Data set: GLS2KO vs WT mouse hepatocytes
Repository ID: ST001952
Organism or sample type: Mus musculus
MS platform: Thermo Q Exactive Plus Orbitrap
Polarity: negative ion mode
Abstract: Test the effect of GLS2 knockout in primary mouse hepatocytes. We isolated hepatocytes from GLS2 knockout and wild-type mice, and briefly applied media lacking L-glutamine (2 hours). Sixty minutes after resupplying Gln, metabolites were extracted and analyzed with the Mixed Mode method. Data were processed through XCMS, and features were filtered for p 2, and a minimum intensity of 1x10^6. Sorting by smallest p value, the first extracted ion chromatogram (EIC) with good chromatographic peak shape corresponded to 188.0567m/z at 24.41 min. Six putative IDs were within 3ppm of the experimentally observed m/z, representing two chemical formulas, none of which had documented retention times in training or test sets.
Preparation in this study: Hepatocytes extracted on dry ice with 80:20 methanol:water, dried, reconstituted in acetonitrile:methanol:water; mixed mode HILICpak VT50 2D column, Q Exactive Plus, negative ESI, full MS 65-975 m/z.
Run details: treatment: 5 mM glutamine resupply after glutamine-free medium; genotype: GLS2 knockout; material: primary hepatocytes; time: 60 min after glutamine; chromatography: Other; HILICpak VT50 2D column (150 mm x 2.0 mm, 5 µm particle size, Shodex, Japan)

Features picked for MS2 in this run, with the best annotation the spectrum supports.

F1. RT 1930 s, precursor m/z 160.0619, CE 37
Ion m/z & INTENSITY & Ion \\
59.014 & 999 & C2H3O2- \\
61.988 & 419 &  \\
65.960 & 178 &  \\
74.025 & 328 & C2H4NO2- loss of C4H6O2 \\
85.030 & 209 & C4H5O2- loss of C2H5NO2 \\
131.986 & 264 &  \\
Result: Ion formula C6H10NO4-; adduct and structure open.

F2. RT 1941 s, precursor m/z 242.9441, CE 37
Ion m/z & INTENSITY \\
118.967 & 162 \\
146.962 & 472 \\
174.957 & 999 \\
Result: Unknown.

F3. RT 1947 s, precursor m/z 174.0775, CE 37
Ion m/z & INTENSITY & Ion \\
75.009 & 55 & C2H3O3- loss of C5H9NO \\
102.056 & 999 & C4H8NO2- loss of C3H4O2 \\
116.072 & 34 &  \\
174.078 & 38 & precursor \\
Result: Ion C7H12NO4-, likely [M-H]- of C7H13NO4; structure open. Likely class: Carboxylic acids and derivatives.

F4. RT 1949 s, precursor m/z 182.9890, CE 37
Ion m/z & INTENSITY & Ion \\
50.943 & 40 &  \\
68.996 & 999 & CF3- \\
112.986 & 999 & C2F3O2- loss of CHF3 \\
127.951 & 44 &  \\
Result: Ion formula C3HF6O2-; adduct and structure open. Likely class: Organooxygen compounds.

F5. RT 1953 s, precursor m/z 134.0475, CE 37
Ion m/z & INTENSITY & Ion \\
56.022 & 59 &  \\
105.895 & 52 &  \\
107.037 & 310 & C4H3N4- loss of HCN \\
110.099 & 48 &  \\
134.048 & 999 & precursor \\
Result: Ion C5H4N5-, likely [M-H]- of C5H5N5; structure open.
Ranked candidates for C5H5N5 [M-H]-: Adenine, Nc1nc[nH]c2ncnc1-2 0.49; 1H-Pyrazolo[3,4-d]pyrimidin-4-amine, Nc1ncnc2[nH]ncc12 0.04; something else 0.47

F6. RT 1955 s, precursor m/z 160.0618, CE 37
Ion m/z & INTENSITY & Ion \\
59.014 & 999 & C2H3O2- \\
61.988 & 718 &  \\
72.998 & 164 &  \\
74.025 & 324 & C2H4NO2- loss of C4H6O2 \\
82.886 & 168 &  \\
85.910 & 166 &  \\
90.943 & 201 &  \\
113.120 & 155 &  \\
Result: Ion formula C6H10NO4-; adduct and structure open.

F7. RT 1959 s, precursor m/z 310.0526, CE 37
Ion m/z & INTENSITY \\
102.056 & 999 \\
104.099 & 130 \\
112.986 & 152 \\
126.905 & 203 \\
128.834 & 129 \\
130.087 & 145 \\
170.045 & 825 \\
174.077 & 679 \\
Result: Unassigned.

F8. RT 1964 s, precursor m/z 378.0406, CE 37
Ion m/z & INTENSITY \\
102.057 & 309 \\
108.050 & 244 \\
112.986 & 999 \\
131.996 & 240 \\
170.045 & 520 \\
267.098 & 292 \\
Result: Unknown.

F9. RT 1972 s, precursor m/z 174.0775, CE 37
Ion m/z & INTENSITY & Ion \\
75.009 & 52 & C2H3O3- loss of C5H9NO \\
102.056 & 999 & C4H8NO2- loss of C3H4O2 \\
116.072 & 31 &  \\
Result: Ion C7H12NO4-, likely [M-H]- of C7H13NO4; structure open. Likely class: Carboxylic acids and derivatives.

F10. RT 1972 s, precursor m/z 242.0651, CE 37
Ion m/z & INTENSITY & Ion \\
54.952 & 66 &  \\
70.995 & 490 &  \\
102.056 & 999 & C4H8NO2- \\
170.044 & 452 & C5H9NNaO4- loss of C3H4O2 \\
174.078 & 612 & C7H12NO4- loss of CHNaO2 \\
205.966 & 72 &  \\
Result: Ion C8H13NNaO6-, likely [M-H+HCOONa]- of C7H13NO4; structure open. Likely class: Carboxylic acids and derivatives. Another ion of the same compound would help confirm this.

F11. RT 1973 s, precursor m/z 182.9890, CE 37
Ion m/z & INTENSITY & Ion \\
68.996 & 731 & CF3- \\
112.986 & 999 & C2F3O2- loss of CHF3 \\
144.919 & 63 &  \\
151.904 & 62 &  \\
Result: Ion formula C3HF6O2-; adduct and structure open.

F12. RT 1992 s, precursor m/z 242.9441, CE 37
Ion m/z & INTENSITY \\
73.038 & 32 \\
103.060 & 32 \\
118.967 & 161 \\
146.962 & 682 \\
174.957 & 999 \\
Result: Unknown.

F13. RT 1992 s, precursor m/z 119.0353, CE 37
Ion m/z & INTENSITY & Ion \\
50.003 & 436 &  \\
59.980 & 397 &  \\
72.993 & 999 & C2HO3- loss of C2H6O \\
75.009 & 974 & C2H3O3- loss of C2H4O \\
112.151 & 445 &  \\
119.036 & 769 & precursor \\
Result: Ion formula C4H7O4-; adduct and structure open.

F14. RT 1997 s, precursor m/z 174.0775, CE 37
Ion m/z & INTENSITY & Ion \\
75.009 & 54 & C2H3O3- loss of C5H9NO \\
102.056 & 999 & C4H8NO2- loss of C3H4O2 \\
Result: Ion formula C7H12NO4-; adduct and structure open. Likely class: Carboxylic acids and derivatives.

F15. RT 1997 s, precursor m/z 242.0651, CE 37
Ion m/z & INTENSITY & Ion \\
61.000 & 57 &  \\
102.056 & 999 & C4H8NO2- \\
116.998 & 65 &  \\
147.996 & 62 &  \\
170.044 & 352 & C5H9NNaO4- loss of C3H4O2 \\
174.078 & 465 & C7H12NO4- loss of CHNaO2 \\
Result: Ion C8H13NNaO6-, likely [M-H+HCOONa]- of C7H13NO4; structure open. Likely class: Carboxylic acids and derivatives. Another ion of the same compound would help confirm this.

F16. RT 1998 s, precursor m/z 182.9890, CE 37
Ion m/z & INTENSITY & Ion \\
57.081 & 56 &  \\
68.996 & 866 & CF3- \\
85.876 & 53 &  \\
86.120 & 54 &  \\
112.986 & 999 & C2F3O2- loss of CHF3 \\
128.853 & 49 &  \\
180.109 & 46 &  \\
Result: Ion formula C3HF6O2-; adduct and structure open.

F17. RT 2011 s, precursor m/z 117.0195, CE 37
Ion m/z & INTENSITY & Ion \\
50.979 & 77 &  \\
70.969 & 614 &  \\
73.030 & 999 & C3H5O2- loss of CO2 \\
106.900 & 90 &  \\
117.020 & 132 & precursor \\
Result: Ion C4H5O4-, likely [M-H]- of C4H6O4; structure open.
Ranked candidates for C4H6O4 [M-H]-: Succinic acid, O=C(O)CCC(=O)O 0.37; something else 0.63

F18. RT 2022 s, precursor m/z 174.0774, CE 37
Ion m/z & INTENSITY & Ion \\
75.009 & 59 & C2H3O3- loss of C5H9NO \\
102.056 & 999 & C4H8NO2- loss of C3H4O2 \\
Result: Ion C7H12NO4-, likely [M-H]- of C7H13NO4; structure open. Likely class: Carboxylic acids and derivatives.

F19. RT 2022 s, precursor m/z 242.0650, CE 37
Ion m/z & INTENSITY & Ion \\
61.091 & 55 &  \\
70.993 & 432 &  \\
84.904 & 65 &  \\
102.056 & 999 & C4H8NO2- \\
119.137 & 59 &  \\
130.088 & 109 & C6H12NO2- \\
141.814 & 65 &  \\
170.044 & 367 & C5H9NNaO4- loss of C3H4O2 \\
174.078 & 479 & C7H12NO4- loss of CHNaO2 \\
Result: Ion C8H13NNaO6-, likely [M-H+HCOONa]- of C7H13NO4; structure open. Likely class: Carboxylic acids and derivatives. Another ion of the same compound would help confirm this.

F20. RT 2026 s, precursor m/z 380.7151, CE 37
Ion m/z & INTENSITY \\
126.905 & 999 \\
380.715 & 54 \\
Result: No annotation.
